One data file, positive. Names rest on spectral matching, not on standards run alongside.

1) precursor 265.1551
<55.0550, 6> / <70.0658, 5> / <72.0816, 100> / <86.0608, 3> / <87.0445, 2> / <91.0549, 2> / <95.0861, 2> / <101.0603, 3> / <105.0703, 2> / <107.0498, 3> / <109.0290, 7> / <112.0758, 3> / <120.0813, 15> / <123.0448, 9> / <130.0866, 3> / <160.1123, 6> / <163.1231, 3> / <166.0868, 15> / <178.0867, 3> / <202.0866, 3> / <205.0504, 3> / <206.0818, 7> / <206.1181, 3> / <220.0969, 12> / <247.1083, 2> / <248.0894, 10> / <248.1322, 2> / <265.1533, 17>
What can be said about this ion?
C14H21N2O3+; most likely C14H20N2O3 as [M+H]+. No structure assigned. Class: Carboxylic acids and derivatives. Confidence 0.96. It comes off at 6.9 min.
Structure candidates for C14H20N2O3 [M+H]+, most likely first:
Valylphenylalanine, CC(C)C(N)C(=O)NC(Cc1ccccc1)C(=O)O (0.32)
something else (0.68)
Annotated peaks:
55.0550 = C4H7+
70.0658 = C4H8N+ (C10H13NO3 lost)
72.0816 = C4H10N+ (C10H11NO3 lost)
109.0290 = C6H5O2+ (C8H16N2O lost)
120.0813 = C8H10N+ (C6H11NO3 lost)
123.0448 = C7H7O2+ (C7H14N2O lost)
160.1123 = C11H14N+ (C3H7NO3 lost)
166.0868 = C9H12NO2+ (C5H9NO lost)
206.0818 = C11H12NO3+ (C3H9N lost)
265.1533 = C14H21N2O3+ (precursor)

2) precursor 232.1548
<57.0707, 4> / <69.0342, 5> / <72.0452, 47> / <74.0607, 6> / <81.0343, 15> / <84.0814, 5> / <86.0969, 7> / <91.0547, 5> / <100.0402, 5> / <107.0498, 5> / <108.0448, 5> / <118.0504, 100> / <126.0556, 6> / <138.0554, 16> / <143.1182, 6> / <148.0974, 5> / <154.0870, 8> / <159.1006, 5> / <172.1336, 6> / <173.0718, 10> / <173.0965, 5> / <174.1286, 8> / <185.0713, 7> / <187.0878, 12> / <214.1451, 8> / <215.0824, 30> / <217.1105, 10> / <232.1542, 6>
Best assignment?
Composition C11H22NO4+; not identified further. Confidence 0.96. It comes off at 6.8 min.
Annotated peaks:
57.0707 = C4H9+ (C7H13NO4 lost)
69.0342 = C4H5O+ (C7H17NO3 lost)
72.0452 = C3H6NO+ (C8H16O3 lost)
74.0607 = C3H8NO+ (C8H14O3 lost)
81.0343 = C5H5O+ (C6H17NO3 lost)
84.0814 = C5H10N+ (C6H12O4 lost)
86.0969 = C5H12N+ (C6H10O4 lost)
91.0547 = C7H7+ (C4H15NO4 lost)
100.0402 = C4H6NO2+ (C7H16O2 lost)
107.0498 = C7H7O+ (C4H15NO3 lost)
108.0448 = C6H6NO+ (C5H16O3 lost)
118.0504 = C4H8NO3+ (C7H14O lost)
126.0556 = C6H8NO2+ (C5H14O2 lost)
148.0974 = C6H14NO3+ (C5H8O lost)
154.0870 = C8H12NO2+ (C3H10O2 lost)
172.1336 = C9H18NO2+ (C2H4O2 lost)
214.1451 = C11H20NO3+ (H2O lost)
232.1542 = C11H22NO4+ (precursor)

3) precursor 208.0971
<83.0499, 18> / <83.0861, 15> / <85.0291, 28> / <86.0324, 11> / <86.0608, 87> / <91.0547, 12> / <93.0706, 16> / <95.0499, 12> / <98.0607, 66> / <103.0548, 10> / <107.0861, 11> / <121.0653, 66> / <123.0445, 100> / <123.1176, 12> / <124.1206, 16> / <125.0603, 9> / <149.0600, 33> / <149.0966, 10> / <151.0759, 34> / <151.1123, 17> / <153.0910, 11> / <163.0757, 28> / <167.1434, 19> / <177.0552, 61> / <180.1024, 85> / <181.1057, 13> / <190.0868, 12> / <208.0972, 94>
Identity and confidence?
Composition C11H14NO3+; not identified further. Confidence 0.98. It comes off at 7.0 min.
Annotated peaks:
83.0499 = C5H7O+ (C6H7NO2 lost)
83.0861 = C6H11+ (C5H3NO3 lost)
85.0291 = C4H5O2+ (C7H9NO lost)
86.0608 = C4H8NO+ (C7H6O2 lost)
91.0547 = C7H7+ (C4H7NO3 lost)
93.0706 = C7H9+ (C4H5NO3 lost)
95.0499 = C6H7O+ (C5H7NO2 lost)
98.0607 = C5H8NO+ (C6H6O2 lost)
103.0548 = C8H7+ (C3H7NO3 lost)
107.0861 = C8H11+ (C3H3NO3 lost)
121.0653 = C8H9O+ (C3H5NO2 lost)
123.0445 = C7H7O2+ (C4H7NO lost)
125.0603 = C7H9O2+ (C4H5NO lost)
149.0600 = C9H9O2+ (C2H5NO lost)
149.0966 = C10H13O+ (CHNO2 lost)
151.0759 = C9H11O2+ (C2H3NO lost)
153.0910 = C9H13O2+ (C2HNO lost)
163.0757 = C10H11O2+ (CH3NO lost)
177.0552 = C10H9O3+ (CH5N lost)
180.1024 = C10H14NO2+ (CO lost)
190.0868 = C11H12NO2+ (H2O lost)
208.0972 = C11H14NO3+ (precursor)

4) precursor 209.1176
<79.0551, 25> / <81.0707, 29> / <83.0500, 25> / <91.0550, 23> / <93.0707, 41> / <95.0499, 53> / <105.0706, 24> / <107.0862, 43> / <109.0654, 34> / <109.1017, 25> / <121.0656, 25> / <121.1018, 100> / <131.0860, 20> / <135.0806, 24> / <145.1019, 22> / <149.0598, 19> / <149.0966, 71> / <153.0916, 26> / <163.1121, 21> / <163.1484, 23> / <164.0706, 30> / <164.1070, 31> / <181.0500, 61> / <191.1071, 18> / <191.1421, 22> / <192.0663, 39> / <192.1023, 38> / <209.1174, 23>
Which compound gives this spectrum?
Composition C12H17O3+; not identified further. Confidence 1.00. It comes off at 6.8 min.
Annotated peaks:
79.0551 = C6H7+ (C6H10O3 lost)
81.0707 = C6H9+ (C6H8O3 lost)
83.0500 = C5H7O+ (C7H10O2 lost)
91.0550 = C7H7+ (C5H10O3 lost)
93.0707 = C7H9+ (C5H8O3 lost)
95.0499 = C6H7O+ (C6H10O2 lost)
105.0706 = C8H9+ (C4H8O3 lost)
107.0862 = C8H11+ (C4H6O3 lost)
109.0654 = C7H9O+ (C5H8O2 lost)
109.1017 = C8H13+ (C4H4O3 lost)
121.0656 = C8H9O+ (C4H8O2 lost)
121.1018 = C9H13+ (C3H4O3 lost)
131.0860 = C10H11+ (C2H6O3 lost)
135.0806 = C9H11O+ (C3H6O2 lost)
145.1019 = C11H13+ (CH2O2 + H2O lost)
149.0598 = C9H9O2+ (C3H8O lost)
149.0966 = C10H13O+ (C2H4O2 lost)
153.0916 = C9H13O2+ (C3H4O lost)
163.1121 = C11H15O+ (CH2O2 lost)
191.1071 = C12H15O2+ (H2O lost)
209.1174 = C12H17O3+ (precursor)

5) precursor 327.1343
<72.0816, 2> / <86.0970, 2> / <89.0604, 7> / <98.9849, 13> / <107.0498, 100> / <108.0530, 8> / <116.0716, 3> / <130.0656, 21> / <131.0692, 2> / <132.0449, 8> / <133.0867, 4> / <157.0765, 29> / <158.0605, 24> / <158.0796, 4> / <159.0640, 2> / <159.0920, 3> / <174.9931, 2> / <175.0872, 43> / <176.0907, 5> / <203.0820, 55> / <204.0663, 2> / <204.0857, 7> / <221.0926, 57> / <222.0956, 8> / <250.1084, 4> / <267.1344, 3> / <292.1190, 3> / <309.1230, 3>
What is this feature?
C18H19N2O4+; most likely C18H18N2O4 as [M+H]+. No structure assigned. Confidence 0.97. It comes off at 6.9 min.
Annotated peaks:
107.0498 = C7H7O+
130.0656 = C9H8N+ (C9H11NO4 lost)
132.0449 = C8H6NO+ (C10H13NO3 lost)
157.0765 = C10H9N2+ (C8H10O4 lost)
158.0605 = C10H8NO+ (C8H11NO3 lost)
175.0872 = C10H11N2O+ (C8H8O3 lost)
203.0820 = C11H11N2O2+ (C7H8O2 lost)
221.0926 = C11H13N2O3+ (C7H6O lost)
250.1084 = C13H16NO4+ (C5H3N lost)

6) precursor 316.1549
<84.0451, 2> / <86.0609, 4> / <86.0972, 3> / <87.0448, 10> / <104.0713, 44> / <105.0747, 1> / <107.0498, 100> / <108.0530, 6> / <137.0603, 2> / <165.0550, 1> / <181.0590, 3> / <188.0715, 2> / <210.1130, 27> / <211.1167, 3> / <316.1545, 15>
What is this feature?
C18H22NO4+; most likely C18H21NO4 as [M+H]+. No structure assigned. Confidence 0.95. It comes off at 6.9 min.
Annotated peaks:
86.0609 = C4H8NO+
87.0448 = C4H7O2+
104.0713 = C4H10NO2+
107.0498 = C7H7O+
210.1130 = C11H16NO3+ (C7H6O lost)
316.1545 = C18H22NO4+ (precursor)

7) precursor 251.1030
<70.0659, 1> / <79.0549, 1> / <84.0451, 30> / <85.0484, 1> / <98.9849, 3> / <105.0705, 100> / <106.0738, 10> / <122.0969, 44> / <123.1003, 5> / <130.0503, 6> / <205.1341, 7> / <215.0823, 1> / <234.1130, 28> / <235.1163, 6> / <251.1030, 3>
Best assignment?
Best ion formula, uncertain: C12H15N2O4+. Confidence 0.81. It comes off at 6.9 min.
Annotated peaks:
84.0451 = C4H6NO+ (C8H9NO3 lost)
105.0705 = C8H9+ (C4H6N2O4 lost)
122.0969 = C8H12N+ (C4H3NO4 lost)
130.0503 = C5H8NO3+ (C7H7NO lost)
251.1030 = C12H15N2O4+ (precursor)

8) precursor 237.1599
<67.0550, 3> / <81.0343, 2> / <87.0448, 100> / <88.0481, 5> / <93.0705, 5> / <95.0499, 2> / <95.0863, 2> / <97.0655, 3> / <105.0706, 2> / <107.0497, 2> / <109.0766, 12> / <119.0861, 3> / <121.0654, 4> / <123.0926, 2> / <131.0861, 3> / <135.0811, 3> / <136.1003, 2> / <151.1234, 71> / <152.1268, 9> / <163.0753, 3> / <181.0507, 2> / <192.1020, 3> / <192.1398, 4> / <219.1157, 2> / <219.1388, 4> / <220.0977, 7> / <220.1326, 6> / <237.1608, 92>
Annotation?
Best ion formula, uncertain: C13H21N2O2+. Confidence 0.88. It comes off at 7.0 min.
Annotated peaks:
87.0448 = C4H7O2+ (C9H14N2 lost)
93.0705 = C7H9+ (C6H12N2O2 lost)
109.0766 = C6H9N2+ (C7H12O2 lost)
121.0654 = C8H9O+ (C5H12N2O lost)
151.1234 = C9H15N2+ (C4H6O2 lost)
237.1608 = C13H21N2O2+ (precursor)

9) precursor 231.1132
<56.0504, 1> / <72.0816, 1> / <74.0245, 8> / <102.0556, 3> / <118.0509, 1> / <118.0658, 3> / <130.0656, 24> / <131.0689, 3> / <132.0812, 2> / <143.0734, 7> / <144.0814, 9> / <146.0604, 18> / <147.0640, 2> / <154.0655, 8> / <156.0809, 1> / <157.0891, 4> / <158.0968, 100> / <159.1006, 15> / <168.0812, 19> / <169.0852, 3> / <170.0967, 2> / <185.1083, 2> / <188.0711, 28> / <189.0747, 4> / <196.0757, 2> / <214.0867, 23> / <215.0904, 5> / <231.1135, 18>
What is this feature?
[M+H]+, C13H14N2O2, CC1NC(C(=O)O)Cc2c1[nH]c1ccccc21, Tetrahydroharman-3-carboxylic acid [level 2]. It comes off at 6.9 min.
Annotated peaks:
56.0504 = C3H6N+ (C10H9NO2 lost)
74.0245 = C2H4NO2+ (C11H11N lost)
102.0556 = C4H8NO2+ (C9H7N lost)
118.0658 = C8H8N+ (C5H7NO2 lost)
130.0656 = C9H8N+ indolylmethyl (quinolinium)
132.0812 = C9H10N+ (C4H5NO2 lost)
144.0814 = C10H10N+ (C3H5NO2 lost)
146.0604 = C9H8NO+ (C4H7NO lost)
154.0655 = C11H8N+ (C2H7NO2 lost)
156.0809 = C11H10N+ (C2H5NO2 lost)
158.0968 = C11H12N+ (C2H3NO2 lost)
168.0812 = C12H10N+ (CH5NO2 lost)
170.0967 = C12H12N+ (CH3NO2 lost)
185.1083 = C12H13N2+ (CH2O2 lost)
188.0711 = C11H10NO2+ (C2H5N lost)
196.0757 = C13H10NO+ (H2O + NH3 lost)
214.0867 = C13H12NO2+ (NH3 lost)
231.1135 = C13H15N2O2+ (precursor)

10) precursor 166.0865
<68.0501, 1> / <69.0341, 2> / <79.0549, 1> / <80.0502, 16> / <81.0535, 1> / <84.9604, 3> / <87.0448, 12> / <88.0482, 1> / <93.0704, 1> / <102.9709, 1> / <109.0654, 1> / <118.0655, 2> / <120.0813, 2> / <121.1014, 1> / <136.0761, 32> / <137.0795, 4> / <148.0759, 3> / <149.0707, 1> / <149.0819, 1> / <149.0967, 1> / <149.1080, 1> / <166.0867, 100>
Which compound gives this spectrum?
Composition C9H12NO2+; not identified further. Confidence 0.99. It comes off at 7.0 min.
Annotated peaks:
69.0341 = C4H5O+ (C5H7NO lost)
80.0502 = C5H6N+ (C4H6O2 lost)
87.0448 = C4H7O2+ (C5H5N lost)
118.0655 = C8H8N+ (CH4O2 lost)
120.0813 = C8H10N+ (CH2O2 lost)
136.0761 = C8H10NO+ (CH2O lost)
148.0759 = C9H10NO+ (H2O lost)
166.0867 = C9H12NO2+ (precursor)

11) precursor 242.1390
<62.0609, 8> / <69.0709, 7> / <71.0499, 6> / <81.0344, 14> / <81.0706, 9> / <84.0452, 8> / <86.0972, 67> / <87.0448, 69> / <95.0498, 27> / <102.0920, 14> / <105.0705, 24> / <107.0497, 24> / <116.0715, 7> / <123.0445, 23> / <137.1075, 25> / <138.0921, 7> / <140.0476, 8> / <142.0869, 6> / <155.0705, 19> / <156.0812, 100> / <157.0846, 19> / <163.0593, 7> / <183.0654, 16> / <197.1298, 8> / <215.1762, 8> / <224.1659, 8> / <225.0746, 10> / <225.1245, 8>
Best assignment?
Composition C12H20NO4+; not identified further. Confidence 0.97. It comes off at 6.9 min.
Annotated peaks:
69.0709 = C5H9+ (C7H11NO4 lost)
71.0499 = C4H7O+ (C8H13NO3 lost)
81.0344 = C5H5O+ (C7H15NO3 lost)
81.0706 = C6H9+ (C6H11NO4 lost)
87.0448 = C4H7O2+ (C8H13NO2 lost)
95.0498 = C6H7O+ (C6H13NO3 lost)
105.0705 = C8H9+ (C4H11NO4 lost)
107.0497 = C7H7O+ (C5H13NO3 lost)
123.0445 = C7H7O2+ (C5H13NO2 lost)
155.0705 = C8H11O3+ (C4H9NO lost)
156.0812 = C11H10N+ (CH10O4 lost)
183.0654 = C9H11O4+ (C3H9N lost)

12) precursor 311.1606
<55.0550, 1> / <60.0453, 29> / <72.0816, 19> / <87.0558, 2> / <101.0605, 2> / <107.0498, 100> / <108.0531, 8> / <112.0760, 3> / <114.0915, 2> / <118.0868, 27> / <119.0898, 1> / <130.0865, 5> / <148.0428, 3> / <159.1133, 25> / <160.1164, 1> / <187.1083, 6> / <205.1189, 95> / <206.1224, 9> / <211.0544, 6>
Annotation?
C15H23N2O5+; most likely C15H22N2O5 as [M+H]+. No structure assigned. Class: Carboxylic acids and derivatives. Confidence 0.99. It comes off at 6.8 min.
Annotated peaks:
60.0453 = C2H6NO+
72.0816 = C4H10N+
107.0498 = C7H7O+
118.0868 = C5H12NO2+ (C10H11NO3 lost)
130.0865 = C6H12NO2+ (C9H11NO3 lost)
159.1133 = C7H15N2O2+ (C8H8O3 lost)
187.1083 = C8H15N2O3+ (C7H8O2 lost)
205.1189 = C8H17N2O4+ (C7H6O lost)

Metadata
Organism or sample type: Cyrtopodium glutiniferum
MS platform: Q Exactive Plus
Preparation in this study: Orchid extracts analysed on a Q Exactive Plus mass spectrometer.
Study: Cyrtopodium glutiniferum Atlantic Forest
